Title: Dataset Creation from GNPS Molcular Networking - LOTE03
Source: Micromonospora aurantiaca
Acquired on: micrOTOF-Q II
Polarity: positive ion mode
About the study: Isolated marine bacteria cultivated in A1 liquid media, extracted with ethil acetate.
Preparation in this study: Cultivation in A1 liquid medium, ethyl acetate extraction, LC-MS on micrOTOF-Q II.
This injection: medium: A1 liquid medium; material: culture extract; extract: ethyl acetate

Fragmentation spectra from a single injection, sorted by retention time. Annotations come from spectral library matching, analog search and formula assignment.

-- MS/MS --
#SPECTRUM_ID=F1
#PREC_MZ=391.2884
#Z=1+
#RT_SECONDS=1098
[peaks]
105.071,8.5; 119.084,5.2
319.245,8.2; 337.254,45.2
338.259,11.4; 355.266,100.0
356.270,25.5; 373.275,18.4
The ion is C24H39O4+. Likely class: Steroids and steroid derivatives. May be an in-source fragment. Estimated probability 1.00.

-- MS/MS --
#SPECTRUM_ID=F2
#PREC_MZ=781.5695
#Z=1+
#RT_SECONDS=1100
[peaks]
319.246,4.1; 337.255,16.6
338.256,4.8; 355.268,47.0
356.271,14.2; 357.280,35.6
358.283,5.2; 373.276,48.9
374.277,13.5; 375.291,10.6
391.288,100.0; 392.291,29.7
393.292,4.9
The ion is C48H77O8+. Likely class: Steroids and steroid derivatives. Estimated probability 1.00.

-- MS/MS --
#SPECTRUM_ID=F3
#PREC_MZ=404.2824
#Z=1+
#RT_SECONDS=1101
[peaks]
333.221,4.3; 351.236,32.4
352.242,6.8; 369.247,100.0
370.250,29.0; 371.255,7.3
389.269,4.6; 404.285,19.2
Likely formula C24H34O4 ([M+NH4]+, ion C24H38NO4+). Likely class: Steroids and steroid derivatives. Estimated probability 0.93.
Candidates for C24H34O4 [M+NH4]+, with the chance of each: 3,12-Dioxo-5beta-chol-14-en-24-oic Acid, CC(CCC(=O)O)C1CC=C2C3CCC4CC(=O)CCC4(C)C3CC(=O)C21C 0.18; not listed 0.82

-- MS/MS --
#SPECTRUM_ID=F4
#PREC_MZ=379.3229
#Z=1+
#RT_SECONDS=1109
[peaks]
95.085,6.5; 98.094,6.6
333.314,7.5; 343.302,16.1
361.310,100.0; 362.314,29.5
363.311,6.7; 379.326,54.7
The ion is C24H43O3+. Estimated probability 0.95.

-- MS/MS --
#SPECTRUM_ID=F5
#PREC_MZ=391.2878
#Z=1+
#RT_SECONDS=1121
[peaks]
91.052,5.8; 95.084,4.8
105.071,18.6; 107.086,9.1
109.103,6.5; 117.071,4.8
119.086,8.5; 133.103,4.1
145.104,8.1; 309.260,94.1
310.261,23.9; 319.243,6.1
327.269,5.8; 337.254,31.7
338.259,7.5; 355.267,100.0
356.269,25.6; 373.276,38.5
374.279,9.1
12-Ketolithocholic acid, C24H38O4, [M+H]+, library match (level 2). SMILES CC(CCC(=O)O)C1CCC2C3CCC4CC(O)CCC4(C)C3CC(=O)C12C. (Steroids and steroid derivatives)

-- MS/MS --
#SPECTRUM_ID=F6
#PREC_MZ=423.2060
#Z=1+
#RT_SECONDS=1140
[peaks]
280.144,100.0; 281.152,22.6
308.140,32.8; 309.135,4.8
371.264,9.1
Likely formula C23H26N4O4 ([M+H]+, ion C23H27N4O4+). Likely class: Carboxylic acids and derivatives. Estimated probability 0.92.
Candidates for C23H26N4O4 [M+H]+, with the chance of each: CCC(C)C(NC(=O)c1cc2c(cn1)[nH]c1ccccc12)C(=O)N1CCCC1C(=O)O 0.18; CC(C)CC(NC(=O)c1cc2c(cn1)[nH]c1ccccc12)C(=O)N1CCCC1C(=O)O 0.15; not listed 0.67

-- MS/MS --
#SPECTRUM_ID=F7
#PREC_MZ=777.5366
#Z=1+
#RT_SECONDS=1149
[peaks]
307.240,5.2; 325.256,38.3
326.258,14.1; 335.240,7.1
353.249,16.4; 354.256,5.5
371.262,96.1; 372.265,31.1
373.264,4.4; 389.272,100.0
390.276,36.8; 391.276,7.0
The ion is C48H73O8+. Likely class: Steroids and steroid derivatives. Estimated probability 1.00.

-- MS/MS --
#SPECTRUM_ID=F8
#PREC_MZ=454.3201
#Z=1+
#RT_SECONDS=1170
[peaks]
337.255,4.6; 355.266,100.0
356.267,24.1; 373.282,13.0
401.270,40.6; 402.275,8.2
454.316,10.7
Likely formula C25H40O6 ([M+NH4]+, ion C25H44NO6+). Likely class: Steroids and steroid derivatives. Estimated probability 0.97.
Candidates for C25H40O6 [M+NH4]+, with the chance of each: CC(CCC(=O)O)C1CCC2C3C(O)CC4CC(OC=O)CCC4(C)C3CC(O)C12C (in silico) 0.08; CC(CC(C(=O)O)C(=O)O)C1CCC2C3CCC4CC(O)CCC4(C)C3CC(O)C12C 0.06; not listed 0.86

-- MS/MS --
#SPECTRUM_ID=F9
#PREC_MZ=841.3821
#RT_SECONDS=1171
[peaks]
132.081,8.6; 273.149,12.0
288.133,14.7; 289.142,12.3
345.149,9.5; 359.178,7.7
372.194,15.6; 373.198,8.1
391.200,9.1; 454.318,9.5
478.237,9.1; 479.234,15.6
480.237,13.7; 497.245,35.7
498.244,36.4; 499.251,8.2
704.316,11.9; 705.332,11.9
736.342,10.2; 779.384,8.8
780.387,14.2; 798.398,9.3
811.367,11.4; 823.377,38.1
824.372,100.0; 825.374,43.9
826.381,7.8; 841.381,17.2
No annotation.

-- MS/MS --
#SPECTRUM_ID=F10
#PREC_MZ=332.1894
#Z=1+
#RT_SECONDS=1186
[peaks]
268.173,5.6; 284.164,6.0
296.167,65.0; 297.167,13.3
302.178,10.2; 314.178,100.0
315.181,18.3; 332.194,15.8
The ion is C19H26NO4+. Estimated probability 0.98.

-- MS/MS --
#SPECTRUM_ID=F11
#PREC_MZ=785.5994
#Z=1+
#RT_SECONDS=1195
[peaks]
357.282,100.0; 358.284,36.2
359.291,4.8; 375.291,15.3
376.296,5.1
Assigned ions: 375.291 C24H39O3+, 359.291 C24H39O2+, 357.282 C24H37O2+. The ion is C48H81O8+. Likely class: Steroids and steroid derivatives. Estimated probability 1.00.
Candidates for C24H40O4 [2M+H]+, with the chance of each: ChenoDeoxyCholic acid, CC(CCC(=O)O)C1CCC2C3C(O)CC4CC(O)CCC4(C)C3CCC12C 0.30; Hyodeoxycholic acid, CC(CCC(=O)O)C1CCC2C3CC(O)C4CC(O)CCC4(C)C3CCC12C 0.06; not listed 0.64

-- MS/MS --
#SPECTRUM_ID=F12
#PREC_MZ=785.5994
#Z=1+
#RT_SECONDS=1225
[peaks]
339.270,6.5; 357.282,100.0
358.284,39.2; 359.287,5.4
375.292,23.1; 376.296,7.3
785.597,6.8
The ion is C48H81O8+. Likely class: Steroids and steroid derivatives. Estimated probability 1.00.
Candidates for C24H40O4 [2M+H]+, with the chance of each: ChenoDeoxyCholic acid, CC(CCC(=O)O)C1CCC2C3C(O)CC4CC(O)CCC4(C)C3CCC12C 0.30; Hyodeoxycholic acid, CC(CCC(=O)O)C1CCC2C3CC(O)C4CC(O)CCC4(C)C3CCC12C 0.06; not listed 0.64

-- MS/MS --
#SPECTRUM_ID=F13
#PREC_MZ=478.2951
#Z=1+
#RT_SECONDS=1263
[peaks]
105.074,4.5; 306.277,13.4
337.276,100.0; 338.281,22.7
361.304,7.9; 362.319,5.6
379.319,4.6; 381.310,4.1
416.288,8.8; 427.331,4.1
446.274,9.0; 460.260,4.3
lysophosphatidylethanolamine; LPE 18:2; C23H44NO7P; [M+H]+.

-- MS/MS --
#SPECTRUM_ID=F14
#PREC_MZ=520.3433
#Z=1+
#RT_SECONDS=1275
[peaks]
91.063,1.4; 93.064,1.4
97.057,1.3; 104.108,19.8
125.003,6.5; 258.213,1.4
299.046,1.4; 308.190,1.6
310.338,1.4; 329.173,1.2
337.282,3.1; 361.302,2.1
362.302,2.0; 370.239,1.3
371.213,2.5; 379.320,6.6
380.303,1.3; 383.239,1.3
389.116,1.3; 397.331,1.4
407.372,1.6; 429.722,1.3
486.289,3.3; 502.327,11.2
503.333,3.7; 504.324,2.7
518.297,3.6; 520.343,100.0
Fragments are those of a lysophosphatidylethanolamine. Mass fits LPE 21:2, C26H50NO7P, as [M+H]+.

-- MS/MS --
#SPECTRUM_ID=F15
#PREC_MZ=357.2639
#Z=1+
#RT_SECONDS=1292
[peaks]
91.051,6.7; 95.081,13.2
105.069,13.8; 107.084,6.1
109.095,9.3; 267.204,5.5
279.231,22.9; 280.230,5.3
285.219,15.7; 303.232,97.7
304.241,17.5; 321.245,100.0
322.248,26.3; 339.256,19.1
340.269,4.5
Likely formula C20H36O5 ([M+H]+, ion C20H37O5+). Estimated probability 0.92.

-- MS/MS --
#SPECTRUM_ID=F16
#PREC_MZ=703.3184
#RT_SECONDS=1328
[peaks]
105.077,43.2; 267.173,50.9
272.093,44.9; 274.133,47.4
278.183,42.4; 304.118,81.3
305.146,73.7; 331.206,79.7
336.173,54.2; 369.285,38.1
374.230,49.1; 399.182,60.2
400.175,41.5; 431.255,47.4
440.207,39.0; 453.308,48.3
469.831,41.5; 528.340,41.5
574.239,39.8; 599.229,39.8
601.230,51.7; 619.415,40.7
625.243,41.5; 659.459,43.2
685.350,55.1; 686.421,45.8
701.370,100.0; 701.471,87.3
Unknown.

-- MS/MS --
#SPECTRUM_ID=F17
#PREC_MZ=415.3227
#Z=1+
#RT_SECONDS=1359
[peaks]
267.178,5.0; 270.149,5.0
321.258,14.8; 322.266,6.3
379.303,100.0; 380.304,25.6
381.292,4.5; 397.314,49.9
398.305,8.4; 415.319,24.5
The ion is C27H43O3+. Estimated probability 0.98.

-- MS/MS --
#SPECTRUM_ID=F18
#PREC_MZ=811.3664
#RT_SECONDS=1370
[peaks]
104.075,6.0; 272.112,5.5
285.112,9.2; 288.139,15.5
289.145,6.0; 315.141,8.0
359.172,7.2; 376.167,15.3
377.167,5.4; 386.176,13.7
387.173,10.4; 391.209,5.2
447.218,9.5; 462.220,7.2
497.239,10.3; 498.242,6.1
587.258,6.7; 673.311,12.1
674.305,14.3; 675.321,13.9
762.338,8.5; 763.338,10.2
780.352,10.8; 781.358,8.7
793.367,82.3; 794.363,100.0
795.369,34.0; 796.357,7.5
Not annotated.

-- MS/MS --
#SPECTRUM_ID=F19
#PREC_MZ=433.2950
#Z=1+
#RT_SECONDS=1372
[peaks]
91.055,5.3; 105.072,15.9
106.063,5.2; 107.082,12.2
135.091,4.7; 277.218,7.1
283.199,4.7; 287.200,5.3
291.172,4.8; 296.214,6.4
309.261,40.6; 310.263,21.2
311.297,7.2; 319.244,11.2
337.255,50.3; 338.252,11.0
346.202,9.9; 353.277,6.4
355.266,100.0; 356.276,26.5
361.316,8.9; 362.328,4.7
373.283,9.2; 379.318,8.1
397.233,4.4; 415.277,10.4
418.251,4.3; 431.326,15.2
The ion is C26H41O5+. Likely class: Steroids and steroid derivatives. Estimated probability 0.93.
Candidates for C26H40O5 [M+H]+, with the chance of each: CC(=O)OC1CCC2(C)C(CCC3C2CC(=O)C2(C)C(C(C)CCC(=O)O)CCC32)C1 0.21; not listed 0.79

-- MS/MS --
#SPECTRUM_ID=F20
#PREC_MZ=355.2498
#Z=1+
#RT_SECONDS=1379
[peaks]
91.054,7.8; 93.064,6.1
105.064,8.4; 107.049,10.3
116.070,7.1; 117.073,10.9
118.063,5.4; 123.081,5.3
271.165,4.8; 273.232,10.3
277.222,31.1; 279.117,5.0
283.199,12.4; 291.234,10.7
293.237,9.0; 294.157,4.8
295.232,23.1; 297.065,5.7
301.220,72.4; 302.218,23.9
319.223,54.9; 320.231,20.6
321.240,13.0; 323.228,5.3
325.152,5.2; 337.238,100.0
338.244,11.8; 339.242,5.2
Assigned ions: 337.238 C20H33O4+, 301.220 C20H29O2+, 291.234 C19H31O2+, 123.081 C8H11O+, 107.049 C7H7O+, 91.054 C7H7+. Likely formula C20H34O5 ([M+H]+, ion C20H35O5+). Estimated probability 0.90.

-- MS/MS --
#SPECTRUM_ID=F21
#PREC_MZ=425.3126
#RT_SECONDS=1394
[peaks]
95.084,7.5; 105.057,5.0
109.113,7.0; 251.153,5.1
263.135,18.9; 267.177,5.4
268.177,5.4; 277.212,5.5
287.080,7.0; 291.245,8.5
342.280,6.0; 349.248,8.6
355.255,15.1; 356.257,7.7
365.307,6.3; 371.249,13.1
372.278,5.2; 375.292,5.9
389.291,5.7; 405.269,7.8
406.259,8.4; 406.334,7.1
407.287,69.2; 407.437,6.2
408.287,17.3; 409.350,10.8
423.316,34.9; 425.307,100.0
Unassigned.

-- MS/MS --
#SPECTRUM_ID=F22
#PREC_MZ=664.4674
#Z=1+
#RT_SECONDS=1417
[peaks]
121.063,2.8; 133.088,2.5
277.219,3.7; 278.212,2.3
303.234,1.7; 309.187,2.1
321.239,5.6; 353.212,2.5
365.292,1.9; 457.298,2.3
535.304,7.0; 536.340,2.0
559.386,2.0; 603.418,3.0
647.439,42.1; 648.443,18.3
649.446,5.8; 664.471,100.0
Likely formula C34H62O11 ([M+NH4]+, ion C34H66NO11+). Estimated probability 0.94.
Candidates for C34H62O11 [M+NH4]+, with the chance of each: Oxtoxynol-10, CC(C)(C)CC(C)(C)c1ccc(OCCOCCOCCOCCOCCOCCOCCOCCOCCOCCO)cc1 0.48; CCCCCC(C)(C)c1ccc(OCCOCCOCCOCCOCCOCCOCCOCCOCCOCCO)cc1 0.07; CCCCCCCCc1ccc(OCCOCCOCCOCCOCCOCCOCCOCCOCCOCCO)cc1 0.04; CCCCCCCCc1ccccc1OCCOCCOCCOCCOCCOCCOCCOCCOCCOCCO 0.04; not listed 0.37
